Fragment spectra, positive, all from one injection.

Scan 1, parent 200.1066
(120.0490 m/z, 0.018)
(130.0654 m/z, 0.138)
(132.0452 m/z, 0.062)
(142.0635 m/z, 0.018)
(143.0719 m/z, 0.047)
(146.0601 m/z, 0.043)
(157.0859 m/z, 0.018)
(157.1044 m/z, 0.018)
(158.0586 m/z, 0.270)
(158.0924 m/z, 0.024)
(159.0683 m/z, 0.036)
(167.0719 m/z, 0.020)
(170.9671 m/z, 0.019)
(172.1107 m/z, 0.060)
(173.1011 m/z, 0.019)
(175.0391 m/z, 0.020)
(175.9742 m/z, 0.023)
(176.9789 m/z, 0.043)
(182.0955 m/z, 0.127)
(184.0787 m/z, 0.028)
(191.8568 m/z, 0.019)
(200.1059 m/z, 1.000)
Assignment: The ion is C13H14NO+. Retention 4.8 min.
Assigned peaks: 200.1059 C13H14NO+ precursor; 182.0955 C13H12N+ loss of H2O; 172.1107 C12H14N+ loss of CO; 158.0586 C10H8NO+ loss of C3H6; 146.0601 C9H8NO+ loss of C4H6; 142.0635 C10H8N+ loss of C3H6O; 132.0452 C8H6NO+ loss of C5H8; 130.0654 C9H8N+ loss of C4H6O
Candidates for C13H13NO [M+H]+, with the chance of each: 3-(3'-Methyl-2'-butenylidene)-2-indolinone, CC(C)=CC=C1C(=O)Nc2ccccc21: 18%; 2-(3-methylbut-2-enylidene)-1H-indol-3-one, CC(C)=CC=C1Nc2ccccc2C1=O: 14%; 7,7-dimethyl-1H-pyrano[2,3-g]indole, CC1(C)C=Cc2c(ccc3cc[nH]c23)O1: 6%; none of these: 62%

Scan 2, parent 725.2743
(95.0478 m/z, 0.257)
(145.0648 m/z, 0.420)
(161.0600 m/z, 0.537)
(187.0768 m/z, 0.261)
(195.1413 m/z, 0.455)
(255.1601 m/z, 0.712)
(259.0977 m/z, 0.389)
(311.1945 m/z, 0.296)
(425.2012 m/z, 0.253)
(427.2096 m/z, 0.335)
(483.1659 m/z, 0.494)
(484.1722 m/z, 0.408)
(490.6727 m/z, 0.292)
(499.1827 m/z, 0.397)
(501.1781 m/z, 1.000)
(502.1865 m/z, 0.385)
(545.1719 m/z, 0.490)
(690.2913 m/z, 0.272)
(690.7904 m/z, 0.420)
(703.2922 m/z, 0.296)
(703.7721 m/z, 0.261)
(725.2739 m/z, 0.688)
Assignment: Not annotated. Retention 4.9 min.

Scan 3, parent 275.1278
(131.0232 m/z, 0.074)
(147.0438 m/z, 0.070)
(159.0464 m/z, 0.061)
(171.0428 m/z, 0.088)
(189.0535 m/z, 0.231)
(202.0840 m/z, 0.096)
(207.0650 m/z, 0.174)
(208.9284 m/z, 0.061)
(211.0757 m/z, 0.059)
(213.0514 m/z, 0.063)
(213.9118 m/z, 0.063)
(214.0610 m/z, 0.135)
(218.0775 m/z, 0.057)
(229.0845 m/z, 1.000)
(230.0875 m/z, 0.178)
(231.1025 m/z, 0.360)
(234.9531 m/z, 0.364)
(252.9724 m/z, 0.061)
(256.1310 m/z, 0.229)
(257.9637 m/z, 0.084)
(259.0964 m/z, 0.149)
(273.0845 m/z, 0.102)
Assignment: The ion is C16H19O4+. Retention 4.9 min.
Assigned peaks: 259.0964 C15H15O4+ loss of CH4; 231.1025 C14H15O3+ loss of C2H4O; 229.0845 C14H13O3+ loss of C2H6O; 211.0757 C14H11O2+ loss of C2H8O2; 207.0650 C11H11O4+ loss of C5H8; 189.0535 C11H9O3+ loss of C5H10O; 171.0428 C11H7O2+; 147.0438 C9H7O2+

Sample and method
Sample origin: Citrus sinensis
MS platform: maXis 4G
Preparation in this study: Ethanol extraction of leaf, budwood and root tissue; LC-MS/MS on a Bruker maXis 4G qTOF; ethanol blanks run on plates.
Material: Roots
Extract: ethanol
Genotype: rootstock Swingle
Setting: orchard grove
Strain: Valencia scion
Disease rating: 5
Health: Sick
Study: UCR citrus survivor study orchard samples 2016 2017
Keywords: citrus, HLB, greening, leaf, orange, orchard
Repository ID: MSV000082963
